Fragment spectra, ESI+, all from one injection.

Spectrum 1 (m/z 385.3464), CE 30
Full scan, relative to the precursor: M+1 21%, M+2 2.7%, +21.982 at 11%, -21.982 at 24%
mass=57.0707;height=499 C4H9+
mass=67.0550;height=64 C5H7+
mass=69.0706;height=147 C5H9+
mass=71.0862;height=314 C5H11+
mass=81.0704;height=120 C6H9+
mass=83.0497;height=162 C5H7O+
mass=83.0861;height=184 C6H11+
mass=85.0653;height=75 C5H9O+
mass=85.1017;height=217 C6H13+
mass=95.0859;height=179 C7H11+
mass=97.0651;height=641 C6H9O+
mass=97.1016;height=147 C7H13+
mass=105.0701;height=999 C8H9+
mass=107.0857;height=58 C8H11+
mass=109.0650;height=601 C7H9O+
mass=109.1014;height=188 C8H13+
mass=111.0806;height=77 C7H11O+
mass=111.1169;height=114 C8H15+
mass=119.0493;height=105 C8H7O+
mass=123.1168;height=95
mass=129.0547;height=68
mass=135.1167;height=61 C10H15+
mass=149.1323;height=59 C11H17+
mass=177.1635;height=65 C13H21+
mass=283.1685;height=79
mass=331.1299;height=133
mass=367.3355;height=97 C27H43+ (H2O lost)
mass=385.3459;height=311 C27H45O+ (precursor)
What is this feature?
Ion formula C27H45O+; adduct and structure open. (p = 0.94). RT = 15.5 min

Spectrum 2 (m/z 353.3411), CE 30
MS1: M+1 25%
mass=57.0707;height=25
mass=69.0706;height=999 C5H9+
mass=70.0739;height=62
mass=73.0474;height=44
mass=91.0577;height=130
mass=97.1015;height=24
mass=285.0089;height=95
Annotation?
Ion formula C23H45O2+; adduct and structure open. (p = 0.99). RT = 15.6 min

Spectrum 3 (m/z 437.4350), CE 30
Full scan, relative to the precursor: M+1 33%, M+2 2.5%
mass=55.0551;height=111 C4H7+
mass=57.0707;height=533 C4H9+
mass=67.0549;height=53 C5H7+
mass=69.0706;height=999 C5H9+
mass=71.0862;height=354 C5H11+
mass=81.0704;height=205 C6H9+
mass=83.0861;height=589 C6H11+
mass=85.0653;height=81 C5H9O+
mass=85.1017;height=191 C6H13+
mass=95.0859;height=458 C7H11+
mass=97.1015;height=644 C7H13+
mass=98.1050;height=54
mass=109.1014;height=677 C8H13+
mass=110.1047;height=59
mass=111.1170;height=566 C8H15+
mass=120.0575;height=53
mass=121.1012;height=59 C9H13+
mass=123.1169;height=508
mass=124.1202;height=58
mass=125.1325;height=217 C9H17+
mass=127.1118;height=88 C8H15O+
mass=135.1167;height=50 C10H15+
mass=137.1323;height=279 C10H17+
mass=149.1324;height=93 C11H17+
mass=151.1480;height=244 C11H19+
mass=152.1513;height=48
mass=165.1637;height=74 C12H21+
mass=191.1793;height=71 C14H23+
What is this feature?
Ion formula C29H57O2+; adduct and structure open. (p = 0.98). RT = 15.7 min

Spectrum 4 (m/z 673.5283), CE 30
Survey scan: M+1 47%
mass=86.0969;height=41 C5H12N+
mass=184.0731;height=999 C5H15NO4P+
Identity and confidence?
sphingomyelin; SM 32:2;O2; C37H73N2O6P; [M+H]+. RT = 15.8 min

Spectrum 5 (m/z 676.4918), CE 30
mass=86.0969;height=44 C5H12N+
mass=184.0731;height=999 C5H15NO4P+
mass=185.0765;height=64
What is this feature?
[M+H]+ of PC 28:1, C36H70NO8P. (p = 0.99). RT = 15.8 min

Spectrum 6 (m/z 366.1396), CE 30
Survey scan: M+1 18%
mass=57.0707;height=634 C4H9+
mass=69.0706;height=116 C5H9+
mass=71.0862;height=105 C5H11+
mass=81.0704;height=69 C6H9+
mass=83.0860;height=113 C6H11+
mass=85.1017;height=74 C6H13+
mass=95.0859;height=109 C7H11+
mass=97.1015;height=111 C7H13+
mass=109.1013;height=97 C8H13+
mass=111.1170;height=81 C8H15+
mass=123.1168;height=78
mass=126.0549;height=82 C6H8NO2+
mass=138.0548;height=999 C7H8NO2+
mass=139.0581;height=72
mass=168.0653;height=337 C8H10NO3+
mass=186.0758;height=81 C8H12NO4+
mass=204.0864;height=84 C8H14NO5+
mass=227.1060;height=50
mass=237.0905;height=69
mass=255.1010;height=222
mass=283.1686;height=113
mass=293.1530;height=77
mass=311.1635;height=319
mass=311.2358;height=64
mass=312.1709;height=36
mass=339.2311;height=288
mass=349.2155;height=169
mass=353.2103;height=232
Which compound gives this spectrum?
Ion formula C14H24NO10+; adduct and structure open. Class: Organooxygen compounds. (p = 0.97). RT = 15.8 min.
Chance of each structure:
- Gal.beta.1-4GlcNAc, CC(=O)NC1C(O)OC(CO)C(OC2OC(CO)C(O)C(O)C2O)C1O as [M+H-H2O]+, p=0.10
- Glycan Lacto-N-biose, CC(=O)NC1C(O)OC(CO)C(O)C1OC1OC(CO)C(O)C(O)C1O as [M+H-H2O]+, p=0.05
- beta-GlcpNAc-(1->6)-Galp, CC(=O)NC1C(OCC2OC(O)C(O)C(O)C2O)OC(CO)C(O)C1O as [M+H-H2O]+, p=0.04
- CC(=O)NC1C(OC2C(CO)OC(C=O)C2O)OC(CO)C(O)C1O as [M+H]+, p=0.03
- GlcNAcbeta1-3Galbeta, CC(=O)NC1C(OC2C(O)C(O)OC(CO)C2O)OC(CO)C(O)C1O as [M+H-H2O]+, p=0.03
- none of these, p=0.75

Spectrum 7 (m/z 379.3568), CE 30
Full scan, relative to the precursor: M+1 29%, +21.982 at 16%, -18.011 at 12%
mass=55.0551;height=118 C4H7+
mass=57.0707;height=999 C4H9+
mass=67.0549;height=95 C5H7+
mass=69.0706;height=627 C5H9+
mass=71.0862;height=734 C5H11+
mass=81.0704;height=373 C6H9+
mass=83.0860;height=530 C6H11+
mass=85.1017;height=513 C6H13+
mass=93.0703;height=74 C7H9+
mass=95.0859;height=634 C7H11+
mass=97.1015;height=429 C7H13+
mass=99.0808;height=88 C6H11O+
mass=107.0857;height=118 C8H11+
mass=109.0650;height=81 C7H9O+
mass=109.1014;height=656 C8H13+
mass=111.1170;height=333 C8H15+
mass=113.0599;height=151 C6H9O2+
mass=121.1012;height=138 C9H13+
mass=123.0803;height=87 C8H11O+
mass=123.1168;height=482
mass=125.1324;height=124 C9H17+
mass=135.1166;height=98 C10H15+
mass=137.1323;height=278 C10H17+
mass=149.1323;height=126 C11H17+
mass=151.1479;height=182 C11H19+
mass=163.1480;height=78 C12H19+
mass=165.1636;height=79 C12H21+
mass=379.3560;height=112 C25H47O2+ (precursor)
Annotation?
Ion formula C25H47O2+; adduct and structure open. (p = 0.92). RT = 15.8 min

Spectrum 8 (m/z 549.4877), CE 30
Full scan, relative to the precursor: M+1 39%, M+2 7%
mass=55.0551;height=216 C4H7+
mass=57.0707;height=879 C4H9+
mass=67.0550;height=416 C5H7+
mass=69.0706;height=635 C5H9+
mass=71.0862;height=766 C5H11+
mass=79.0548;height=77 C6H7+
mass=81.0704;height=730 C6H9+
mass=83.0861;height=624 C6H11+
mass=85.1017;height=477 C6H13+
mass=93.0703;height=141 C7H9+
mass=95.0859;height=999 C7H11+
mass=96.0892;height=66
mass=97.1015;height=439 C7H13+
mass=107.0858;height=106 C8H11+
mass=109.1014;height=547 C8H13+
mass=110.1047;height=60
mass=111.0806;height=55 C7H11O+
mass=111.1170;height=214 C8H15+
mass=119.0492;height=485 C8H7O+
mass=121.1013;height=325 C9H13+
mass=123.1169;height=274
mass=135.1167;height=242 C10H15+
mass=137.1323;height=147 C10H17+
mass=149.1324;height=133 C11H17+
mass=219.2102;height=54 C16H27+
mass=237.2209;height=102 C16H29O+
mass=239.2361;height=53
mass=549.4869;height=200 C35H65O4+ (precursor)
Which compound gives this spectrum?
C35H65O4+; most likely C35H66O5 as [M+H-H2O]+. No structure assigned. Class: Glycerolipids. (p = 0.96). RT = 15.9 min

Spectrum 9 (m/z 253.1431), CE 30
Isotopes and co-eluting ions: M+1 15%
mass=55.0551;height=73 C4H7+
mass=57.0707;height=274 C4H9+
mass=69.0706;height=138 C5H9+
mass=81.0704;height=75 C6H9+
mass=83.0861;height=999 C6H11+
mass=84.0894;height=53
mass=95.0858;height=80 C7H11+
mass=97.0651;height=370 C6H9O+
mass=99.0808;height=236 C6H11O+
mass=107.0857;height=81 C8H11+
mass=109.1014;height=155 C8H13+
mass=111.0806;height=483 C7H11O+
mass=116.9681;height=59
mass=121.1013;height=55 C9H13+
mass=123.0805;height=68 C8H11O+
mass=123.1171;height=54
mass=125.0961;height=344 C8H13O+
mass=137.0959;height=64 C9H13O+
mass=139.0752;height=119 C8H11O2+
mass=147.1168;height=53 C11H15+
mass=149.1323;height=112 C11H17+
mass=151.0750;height=50 C9H11O2+
mass=153.0909;height=95 C9H13O2+
mass=161.1323;height=147 C12H17+ (C2H4O4 lost)
mass=195.1380;height=56 C12H19O2+ (C2H2O2 lost)
mass=207.1378;height=74 C13H19O2+ (CH2O2 lost)
mass=235.1322;height=52
mass=253.1430;height=77 C14H21O4+ (precursor)
What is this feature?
C14H21O4+; most likely C14H20O4 as [M+H]+. No structure assigned. (p = 0.84). RT = 15.9 min

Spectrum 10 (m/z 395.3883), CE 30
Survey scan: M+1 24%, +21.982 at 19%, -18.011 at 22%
mass=55.0551;height=130 C4H7+
mass=57.0707;height=982 C4H9+
mass=67.0549;height=115 C5H7+
mass=69.0706;height=999 C5H9+
mass=71.0862;height=748 C5H11+
mass=81.0704;height=342 C6H9+
mass=83.0861;height=708 C6H11+
mass=85.0653;height=355 C5H9O+
mass=85.1017;height=478 C6H13+
mass=95.0859;height=570 C7H11+
mass=97.1015;height=564 C7H13+
mass=99.0807;height=96 C6H11O+
mass=107.0857;height=218 C8H11+
mass=109.1014;height=976 C8H13+
mass=111.1170;height=426 C8H15+
mass=115.0755;height=127 C6H11O2+
mass=121.1012;height=265 C9H13+
mass=123.1169;height=500
mass=125.0960;height=194 C8H13O+
mass=125.1325;height=188 C9H17+
mass=135.1167;height=184 C10H15+
mass=137.1323;height=253 C10H17+
mass=139.1115;height=95 C9H15O+
mass=149.1323;height=278 C11H17+
mass=151.1480;height=210 C11H19+
mass=163.1478;height=120 C12H19+
mass=339.2077;height=96
mass=389.3107;height=144
Annotation?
Ion formula C26H51O2+; adduct and structure open. Class: Fatty Acyls. (p = 0.99). RT = 15.9 min

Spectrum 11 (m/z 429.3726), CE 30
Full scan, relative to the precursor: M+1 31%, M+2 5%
mass=57.0707;height=167 C4H9+
mass=69.0706;height=29
mass=71.0862;height=142 C5H11+
mass=81.0704;height=37
mass=83.0861;height=38
mass=85.1016;height=96 C6H13+
mass=95.0859;height=48 C7H11+
mass=97.1014;height=30
mass=109.1014;height=35
mass=149.0960;height=72 C10H13O+
mass=163.1115;height=172 C11H15O+
mass=165.0908;height=999 C10H13O2+
mass=166.0941;height=106
mass=175.1115;height=51 C12H15O+
mass=177.0907;height=96 C11H13O2+
mass=177.1271;height=20
mass=187.1115;height=22
mass=191.1064;height=101 C12H15O2+
mass=201.1272;height=35
mass=205.1221;height=122 C13H17O2+
mass=219.1375;height=88 C14H19O2+
mass=233.1531;height=54 C15H21O2+
mass=247.1687;height=26
mass=261.1843;height=22
mass=275.1997;height=22
mass=303.2313;height=26
mass=401.3405;height=20
mass=429.3713;height=97 C29H49O2+ (precursor)
What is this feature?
Ion formula C29H49O2+; adduct and structure open. (p = 0.99). RT = 15.9 min

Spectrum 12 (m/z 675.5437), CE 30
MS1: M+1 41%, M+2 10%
mass=86.0969;height=47 C5H12N+
mass=184.0730;height=999 C5H15NO4P+
mass=185.0764;height=50
Identity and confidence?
[M+H]+ of SM 32:1;O2, C37H75N2O6P (rule-based lipid annotation). RT = 15.9 min

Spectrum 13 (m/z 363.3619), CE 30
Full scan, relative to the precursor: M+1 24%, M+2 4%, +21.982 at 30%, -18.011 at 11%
mass=55.0551;height=138 C4H7+
mass=57.0707;height=999 C4H9+
mass=67.0550;height=153 C5H7+
mass=69.0706;height=653 C5H9+
mass=71.0862;height=990 C5H11+
mass=81.0704;height=519 C6H9+
mass=83.0861;height=618 C6H11+
mass=85.1017;height=562 C6H13+
mass=95.0859;height=853 C7H11+
mass=97.0652;height=177 C6H9O+
mass=97.1015;height=528 C7H13+
mass=102.0916;height=169
mass=105.0701;height=169 C8H9+
mass=107.0858;height=245 C8H11+
mass=109.1014;height=971 C8H13+
mass=111.0806;height=405 C7H11O+
mass=111.1170;height=461 C8H15+
mass=121.1013;height=375 C9H13+
mass=123.1169;height=742
mass=125.0961;height=156 C8H13O+
mass=125.1326;height=199 C9H17+
mass=135.1167;height=268 C10H15+
mass=137.1324;height=323 C10H17+
mass=149.1324;height=222 C11H17+
mass=151.1482;height=165 C11H19+
mass=163.1478;height=116 C12H19+
mass=177.1634;height=195 C13H21+
mass=363.3614;height=656 C25H47O+ (precursor)
Identity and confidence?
Ion formula C25H47O+; adduct and structure open. (p = 0.93). RT = 16.0 min

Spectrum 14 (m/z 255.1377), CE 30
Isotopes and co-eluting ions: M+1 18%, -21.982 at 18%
mass=57.0707;height=999 C4H9+
mass=58.0740;height=33
mass=69.0706;height=45 C5H9+
mass=71.0862;height=28
mass=83.0861;height=42 C6H11+
mass=95.0860;height=35
mass=97.1015;height=41 C7H13+
mass=109.1013;height=33
mass=111.1170;height=21
mass=123.1167;height=24
mass=141.0003;height=20
mass=158.0269;height=23
mass=195.1377;height=87
mass=199.0751;height=447 C13H11O2+ (C4H8 lost)
mass=200.0784;height=69
mass=255.1374;height=446 C17H19O2+ (precursor)
Best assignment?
C17H19O2+; most likely C17H18O2 as [M+H]+. No structure assigned. (p = 0.92). RT = 16.1 min.
Chance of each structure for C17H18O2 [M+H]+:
- 4-(4-tert-butylphenyl)benzoic acid, CC(C)(C)c1ccc(-c2ccc(C(=O)O)cc2)cc1, p=0.16
- 2-tert-butyl-8-methyldibenzo-p-dioxin, Cc1ccc2c(c1)Oc1cc(C(C)(C)C)ccc1O2, p=0.03
- none of these, p=0.81

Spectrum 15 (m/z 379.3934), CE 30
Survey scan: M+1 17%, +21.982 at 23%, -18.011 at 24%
mass=55.0551;height=113 C4H7+
mass=57.0707;height=999 C4H9+
mass=67.0549;height=99 C5H7+
mass=69.0706;height=888 C5H9+
mass=71.0862;height=748 C5H11+
mass=81.0704;height=392 C6H9+
mass=83.0861;height=755 C6H11+
mass=85.0654;height=146 C5H9O+
mass=85.1017;height=546 C6H13+
mass=95.0859;height=690 C7H11+
mass=97.0651;height=117 C6H9O+
mass=97.1015;height=575 C7H13+
mass=99.0808;height=99 C6H11O+
mass=99.1171;height=80 C7H15+
mass=107.0858;height=103 C8H11+
mass=109.1014;height=971 C8H13+
mass=111.1170;height=398 C8H15+
mass=121.0414;height=81
mass=121.1012;height=135 C9H13+
mass=123.1169;height=647
mass=125.0961;height=88 C8H13O+
mass=125.1324;height=203 C9H17+
mass=127.1117;height=82 C8H15O+
mass=135.1167;height=129 C10H15+
mass=137.1323;height=353 C10H17+
mass=149.1322;height=141 C11H17+
mass=151.1478;height=220 C11H19+
mass=165.1637;height=83 C12H21+
Identity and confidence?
Ion formula C26H51O+; adduct and structure open. (p = 0.95). RT = 16.1 min.
Chance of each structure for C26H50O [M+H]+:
- hexacos-3-en-2-one, CCCCCCCCCCCCCCCCCCCCCCC=CC(C)=O, p=0.24
- none of these, p=0.76

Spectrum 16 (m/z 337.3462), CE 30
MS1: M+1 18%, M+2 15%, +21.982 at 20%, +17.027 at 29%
mass=55.0550;height=143 C4H7+
mass=57.0707;height=999 C4H9+
mass=67.0549;height=187 C5H7+
mass=69.0706;height=859 C5H9+
mass=71.0862;height=837 C5H11+
mass=81.0704;height=502 C6H9+
mass=83.0861;height=902 C6H11+
mass=85.0653;height=225 C5H9O+
mass=85.1017;height=488 C6H13+
mass=95.0859;height=620 C7H11+
mass=97.1015;height=695 C7H13+
mass=99.0807;height=150 C6H11O+
mass=107.0857;height=105 C8H11+
mass=109.1014;height=819 C8H13+
mass=111.1170;height=565 C8H15+
mass=114.0914;height=100
mass=121.1012;height=152 C9H13+
mass=123.1169;height=478
mass=125.0961;height=131 C8H13O+
mass=125.1326;height=105 C9H17+
mass=135.1166;height=232 C10H15+
mass=137.1324;height=217 C10H17+
mass=149.1324;height=152 C11H17+
mass=151.1480;height=182 C11H19+
mass=163.1480;height=103 C12H19+
mass=165.1636;height=111 C12H21+
mass=185.0594;height=112
mass=337.3461;height=271 C23H45O+ (precursor)
Annotation?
Ion formula C23H45O+; adduct and structure open. (p = 0.94). RT = 16.1 min.
Chance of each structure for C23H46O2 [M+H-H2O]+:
- 6-Hydroxy-4-tricosanone, CCCCCCCCCCCCCCCCCC(O)CC(=O)CCC, p=0.11
- CCCCCCCCCCCCCCCCCCCC(=O)CCCO (in silico), p=0.04
- none of these, p=0.85

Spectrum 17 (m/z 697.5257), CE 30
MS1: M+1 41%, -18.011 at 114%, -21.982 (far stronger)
mass=57.0707;height=26
mass=83.0860;height=22
mass=86.0969;height=326 C5H12N+
mass=89.0601;height=22
mass=95.0859;height=24
mass=105.0700;height=40
mass=109.1013;height=26
mass=146.9815;height=367 C2H5NaO4P+
mass=184.0731;height=26
mass=311.2941;height=21
mass=474.4667;height=48
mass=492.4768;height=21
mass=514.4586;height=999 C32H61NNaO2+
mass=515.4622;height=379
mass=516.4667;height=23
mass=638.4512;height=121 C34H66NNaO6P+ (C3H9N lost)
mass=639.4542;height=58
What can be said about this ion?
[M+Na]+ of SM 32:1;O2, C37H75N2O6P. (p = 0.97). RT = 16.1 min

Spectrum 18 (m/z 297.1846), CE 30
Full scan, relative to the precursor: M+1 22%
mass=57.0707;height=999 C4H9+
mass=58.0741;height=42
mass=69.0706;height=47 C5H9+
mass=71.0862;height=32
mass=83.0861;height=35
mass=85.1017;height=20
mass=95.0859;height=34
mass=97.1015;height=39
mass=109.1014;height=34
mass=123.1168;height=21
mass=187.0752;height=38
mass=241.1217;height=174
mass=242.1251;height=38
mass=297.1843;height=643 C20H25O2+ (precursor)
Annotation?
C20H25O2+; most likely C20H24O2 as [M+H]+. No structure assigned. (p = 0.90). RT = 16.2 min

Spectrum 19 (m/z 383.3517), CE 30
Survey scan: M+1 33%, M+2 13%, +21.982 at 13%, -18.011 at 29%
mass=57.0707;height=89 C4H9+
mass=67.0550;height=91 C5H7+
mass=69.0706;height=31
mass=71.0862;height=32
mass=81.0704;height=39
mass=83.0860;height=22
mass=95.0858;height=22
mass=109.1014;height=999 C8H13+
mass=110.1047;height=86
mass=127.1117;height=31
Identity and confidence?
Ion formula C24H47O3+; adduct and structure open. Class: Fatty Acyls. (p = 1.00). RT = 16.2 min

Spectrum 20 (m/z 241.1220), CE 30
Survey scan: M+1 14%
mass=57.0707;height=999 C4H9+
mass=58.0741;height=43
mass=69.0706;height=44 C5H9+
mass=71.0862;height=25
mass=81.0703;height=40
mass=83.0860;height=32
mass=93.0702;height=23
mass=95.0858;height=42 C7H11+
mass=97.1015;height=36
mass=107.0857;height=21
mass=109.1014;height=27
mass=111.1169;height=21
mass=121.1011;height=55 C9H13+
mass=123.0804;height=22
mass=139.1116;height=55
mass=185.0593;height=127 C12H9O2+ (C4H8 lost)
mass=241.1217;height=582 C16H17O2+ (precursor)
Identity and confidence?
Ion formula C16H17O2+; adduct and structure open. (p = 0.95). RT = 16.3 min

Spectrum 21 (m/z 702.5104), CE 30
mass=86.0969;height=59 C5H12N+
mass=146.9816;height=42
mass=184.0730;height=999 C5H15NO4P+
mass=185.0764;height=60
mass=384.3253;height=21
What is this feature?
C38H73NO8P+; most likely C38H72NO8P as [M+H]+. No structure assigned. (p = 1.00). RT = 16.3 min

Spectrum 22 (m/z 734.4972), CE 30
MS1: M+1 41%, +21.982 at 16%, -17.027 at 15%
mass=57.0707;height=26
mass=81.0704;height=25
mass=83.0860;height=27
mass=95.0859;height=134 C7H11+
mass=109.1013;height=21
mass=113.0962;height=999 C7H13O+
mass=114.0995;height=40
mass=184.0730;height=74 C5H15NO4P+
mass=315.1349;height=36
mass=371.1974;height=41
mass=417.1580;height=73
mass=549.4865;height=50
mass=550.4896;height=22
Annotation?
Ion formula C38H73NO10P+; adduct and structure open. Class: Glycerophospholipids. (p = 0.96). RT = 16.3 min

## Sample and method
Sample origin: Cricetulus griseus
MS platform: Thermo Q Exactive Orbitrap
Study design: Lipidomics of Golgi membrane from Chinese hamster ovary cells to detect short acyl chain phosphatidylcholines. The finding suggests how short phosphatidic acid and diacylglycerol could be generated for COPI vesicle fission. Only one run is present, so there is no comparison.
Extract: acidified chloroform/methanol (1:2)
Material: Golgi membrane from CHO cells
Sample metadata: chromatography: Reversed phase; ACQUITY BEH C8 column (2.1 × 100 mm, 1.7 µm); Golgi membrane sample
Dataset: Analysis of short chain phosphatidylcholine (PC) on the Golgi membrane
